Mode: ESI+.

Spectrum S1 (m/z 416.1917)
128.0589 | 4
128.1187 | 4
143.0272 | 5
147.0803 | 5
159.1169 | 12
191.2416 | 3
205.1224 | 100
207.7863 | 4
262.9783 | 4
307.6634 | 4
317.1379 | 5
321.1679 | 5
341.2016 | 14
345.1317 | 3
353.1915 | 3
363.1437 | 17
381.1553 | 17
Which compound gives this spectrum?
Likely formula C19H26O9 ([M+NH4]+, ion C19H30NO9+). (p = 0.93). It comes off at 380 s.
Fragment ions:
  147.0803 C10H11O+
  159.1169 C12H15+
  205.1224 C13H17O2+
  317.1379 C18H21O5+ (loss of CH9NO4)
  321.1679 C18H25O5+ (loss of CH5NO4)
  363.1437 C19H23O7+ (loss of 2 H2O + NH3)

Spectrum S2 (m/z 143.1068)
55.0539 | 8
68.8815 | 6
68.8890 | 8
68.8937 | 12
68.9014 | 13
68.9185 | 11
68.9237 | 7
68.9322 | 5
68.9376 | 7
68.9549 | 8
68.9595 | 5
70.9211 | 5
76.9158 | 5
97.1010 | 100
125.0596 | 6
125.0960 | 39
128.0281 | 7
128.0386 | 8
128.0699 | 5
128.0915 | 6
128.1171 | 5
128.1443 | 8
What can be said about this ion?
Ion formula C8H15O2+; adduct and structure open. (p = 0.99). It comes off at 395 s.
Fragment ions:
  55.0539 C4H7+ (loss of C4H8O2)
  97.1010 C7H13+ (loss of CH2O2)
  125.0960 C8H13O+ (loss of H2O)
Structure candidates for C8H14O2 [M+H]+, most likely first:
  CCCC1CCCC(=O)O1, p=10%
  not listed, p=90%

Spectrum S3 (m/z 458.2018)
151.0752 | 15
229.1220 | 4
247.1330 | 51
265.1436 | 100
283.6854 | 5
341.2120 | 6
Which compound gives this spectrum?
Likely formula C21H28O10 ([M+NH4]+, ion C21H32NO10+). Class: Organooxygen compounds. (p = 0.96). It comes off at 402 s.
Fragment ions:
  151.0752 C9H11O2+
  247.1330 C15H19O3+
  265.1436 C15H21O4+ (loss of C6H11NO6)
Structure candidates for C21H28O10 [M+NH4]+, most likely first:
  gamma-CEHC glucuronide, Cc1c(OC2OC(C(=O)O)C(O)C(O)C2O)cc2c(c1C)OC(C)(CCC(=O)O)CC2, p=16%
  not listed, p=84%

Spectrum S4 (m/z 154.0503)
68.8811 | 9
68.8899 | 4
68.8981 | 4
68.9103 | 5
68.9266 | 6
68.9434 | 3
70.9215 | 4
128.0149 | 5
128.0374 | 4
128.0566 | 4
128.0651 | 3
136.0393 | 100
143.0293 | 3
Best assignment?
Likely formula C7H7NO3 ([M+H]+, ion C7H8NO3+). Class: Benzene and substituted derivatives. (p = 0.90). It comes off at 197 s.
Fragment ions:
  136.0393 C7H6NO2+ (loss of H2O)

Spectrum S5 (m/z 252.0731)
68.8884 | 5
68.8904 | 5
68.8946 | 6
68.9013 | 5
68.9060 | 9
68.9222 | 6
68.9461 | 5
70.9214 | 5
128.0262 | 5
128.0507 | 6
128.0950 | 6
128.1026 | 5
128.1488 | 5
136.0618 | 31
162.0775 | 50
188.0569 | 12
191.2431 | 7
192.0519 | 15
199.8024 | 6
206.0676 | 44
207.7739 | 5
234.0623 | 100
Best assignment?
Likely formula C9H9N5O4 ([M+H]+, ion C9H10N5O4+). Class: Carboxylic acids and derivatives. (p = 0.90). It comes off at 172 s.
Fragment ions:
  136.0618 C5H6N5+ (loss of C4H4O4)
  162.0775 C7H8N5+ (loss of C2H2O4)
  188.0569 C8H6N5O+ (loss of CH2O2 + H2O)
  192.0519 C7H6N5O2+ (loss of C2H4O2)
  206.0676 C8H8N5O2+ (loss of CH2O2)
  234.0623 C9H8N5O3+ (loss of H2O)
Structure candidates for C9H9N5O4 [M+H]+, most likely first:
  2-(9H-purin-6-ylamino)butanedioic acid, O=C(O)CC(Nc1ncnc2[nH]cnc12)C(=O)O, p=46%
  O=C(O)CC(N=c1ncnc2[nH][nH]cc1-2)C(=O)O (in silico), p=4%
  not listed, p=50%

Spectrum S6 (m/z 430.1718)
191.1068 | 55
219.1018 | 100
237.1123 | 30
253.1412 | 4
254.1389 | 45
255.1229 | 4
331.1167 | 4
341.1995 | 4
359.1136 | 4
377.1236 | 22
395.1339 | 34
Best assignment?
Ion formula C19H28NO10+; adduct and structure open. (p = 0.98). It comes off at 389 s.
Fragment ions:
  191.1068 C12H15O2+
  219.1018 C13H15O3+
  237.1123 C13H17O4+ (loss of C6H11NO6)
  254.1389 C13H20NO4+ (loss of C6H8O6)
  331.1167 C18H19O6+ (loss of CH9NO4)
  377.1236 C19H21O8+ (loss of 2 H2O + NH3)
  395.1339 C19H23O9+ (loss of H2O + NH3)

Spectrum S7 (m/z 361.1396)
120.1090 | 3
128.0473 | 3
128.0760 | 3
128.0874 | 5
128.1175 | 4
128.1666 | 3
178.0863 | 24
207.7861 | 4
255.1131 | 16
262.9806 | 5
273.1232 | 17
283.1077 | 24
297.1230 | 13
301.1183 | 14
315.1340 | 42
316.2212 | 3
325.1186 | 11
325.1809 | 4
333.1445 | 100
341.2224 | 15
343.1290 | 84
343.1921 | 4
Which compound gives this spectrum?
Likely formula C18H20N2O6 ([M+H]+, ion C18H21N2O6+). (p = 0.91). It comes off at 335 s.
Fragment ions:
  178.0863 C10H12NO2+ (loss of C8H9NO4)
  255.1131 C15H15N2O2+ (loss of C3H6O4)
  273.1232 C15H17N2O3+ (loss of C3H4O3)
  283.1077 C16H15N2O3+ (loss of C2H6O3)
  297.1230 C17H17N2O3+ (loss of CH2O2 + H2O)
  301.1183 C16H17N2O4+ (loss of C2H4O2)
  315.1340 C17H19N2O4+ (loss of CH2O2)
  325.1186 C18H17N2O4+ (loss of 2 H2O)
  333.1445 C17H21N2O5+ (loss of CO)
  343.1290 C18H19N2O5+ (loss of H2O)

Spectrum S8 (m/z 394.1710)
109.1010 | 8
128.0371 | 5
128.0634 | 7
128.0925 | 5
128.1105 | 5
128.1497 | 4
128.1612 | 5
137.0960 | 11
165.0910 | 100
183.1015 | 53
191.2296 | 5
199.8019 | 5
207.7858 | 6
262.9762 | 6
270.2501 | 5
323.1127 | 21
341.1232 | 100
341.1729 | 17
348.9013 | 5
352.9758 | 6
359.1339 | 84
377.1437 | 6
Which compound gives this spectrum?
Likely formula C16H24O10 ([M+NH4]+, ion C16H28NO10+). (p = 0.95). It comes off at 264 s.
Fragment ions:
  109.1010 C8H13+
  137.0960 C9H13O+
  165.0910 C10H13O2+
  183.1015 C10H15O3+
  323.1127 C16H19O7+ (loss of H9NO3)
  341.1232 C16H21O8+ (loss of 2 H2O + NH3)
  359.1339 C16H23O9+ (loss of H2O + NH3)
  377.1437 C16H25O10+ (loss of NH3)

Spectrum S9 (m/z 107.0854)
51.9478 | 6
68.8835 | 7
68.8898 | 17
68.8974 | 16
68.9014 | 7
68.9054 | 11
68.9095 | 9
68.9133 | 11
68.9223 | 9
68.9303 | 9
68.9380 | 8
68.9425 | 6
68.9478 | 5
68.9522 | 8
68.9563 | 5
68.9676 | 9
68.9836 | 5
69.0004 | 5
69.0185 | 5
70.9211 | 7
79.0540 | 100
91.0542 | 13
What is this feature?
Ion formula C8H11+; adduct and structure open. (p = 0.92). It comes off at 373 s.
Fragment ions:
  79.0540 C6H7+ (loss of C2H4)
  91.0542 C7H7+ (loss of CH4)

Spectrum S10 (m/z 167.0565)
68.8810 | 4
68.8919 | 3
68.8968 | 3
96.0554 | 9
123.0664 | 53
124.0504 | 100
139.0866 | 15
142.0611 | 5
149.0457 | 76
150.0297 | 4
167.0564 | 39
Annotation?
Likely formula C6H6N4O2 ([M+H]+, ion C6H7N4O2+). Class: Imidazopyrimidines. (p = 0.99). It comes off at 104 s.
Fragment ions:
  96.0554 C4H6N3+ (loss of C2HNO2)
  123.0664 C5H7N4+ (loss of CO2)
  124.0504 C5H6N3O+ (loss of HNCO)
  149.0457 C6H5N4O+ (loss of H2O)
  150.0297 C6H4N3O2+ (loss of NH3)
  167.0564 C6H7N4O2+ (precursor)
Structure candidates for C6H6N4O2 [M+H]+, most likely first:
  3-Methylxanthine, Cn1c(=O)[nH]c(=O)c2[nH]cnc21, p=37%
  7-methylxanthine, Cn1cnc2nc(O)nc(O)c21, p=10%
  5-amino-3-methylimidazo[4,5-d][1,3]oxazin-7-one, Cn1cnc2c(=O)oc(N)nc21, p=6%
  7-methyl-3,9-dihydropurine-2,8-dione, Cn1c(=O)[nH]c2[nH]c(=O)ncc21, p=6%
  9-Methylxanthine, Cn1cnc2c(=O)[nH]c(=O)[nH]c21, p=5%
  not listed, p=36%

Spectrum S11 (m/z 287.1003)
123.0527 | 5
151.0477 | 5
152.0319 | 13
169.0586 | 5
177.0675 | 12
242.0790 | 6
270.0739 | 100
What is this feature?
Tentative: Phenylacetylglutamine (C13H16N2O4, [M+Na]+), NC(=O)CCC(NC(=O)Cc1ccccc1)C(=O)O, or a close isomer. Compound class: Organic acids and derivatives / Carboxylic acids and derivatives. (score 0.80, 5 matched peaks). It comes off at 291 s.
Fragment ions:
  123.0527 C4H8N2NaO+ (loss of C9H8O3)
  151.0477 C5H8N2NaO2+ (loss of C8H8O2)
  152.0319 C5H7NNaO3+ (loss of C8H9NO)
  169.0586 C5H10N2NaO3+ (loss of C8H6O)
  270.0739 C13H13NNaO4+ (loss of NH3)

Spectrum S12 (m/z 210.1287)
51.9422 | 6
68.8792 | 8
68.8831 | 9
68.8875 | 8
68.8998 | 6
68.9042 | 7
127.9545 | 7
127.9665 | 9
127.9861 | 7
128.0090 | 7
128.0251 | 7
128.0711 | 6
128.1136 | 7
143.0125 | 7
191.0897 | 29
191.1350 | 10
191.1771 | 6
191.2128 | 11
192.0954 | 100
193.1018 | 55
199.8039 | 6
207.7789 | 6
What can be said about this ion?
No confident match or formula. It comes off at 235 s.

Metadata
Instrument: LTQ Orbitrap
Run type: pooled QC
Method: positive ionization, DDA, LTQ Orbitrap
Study: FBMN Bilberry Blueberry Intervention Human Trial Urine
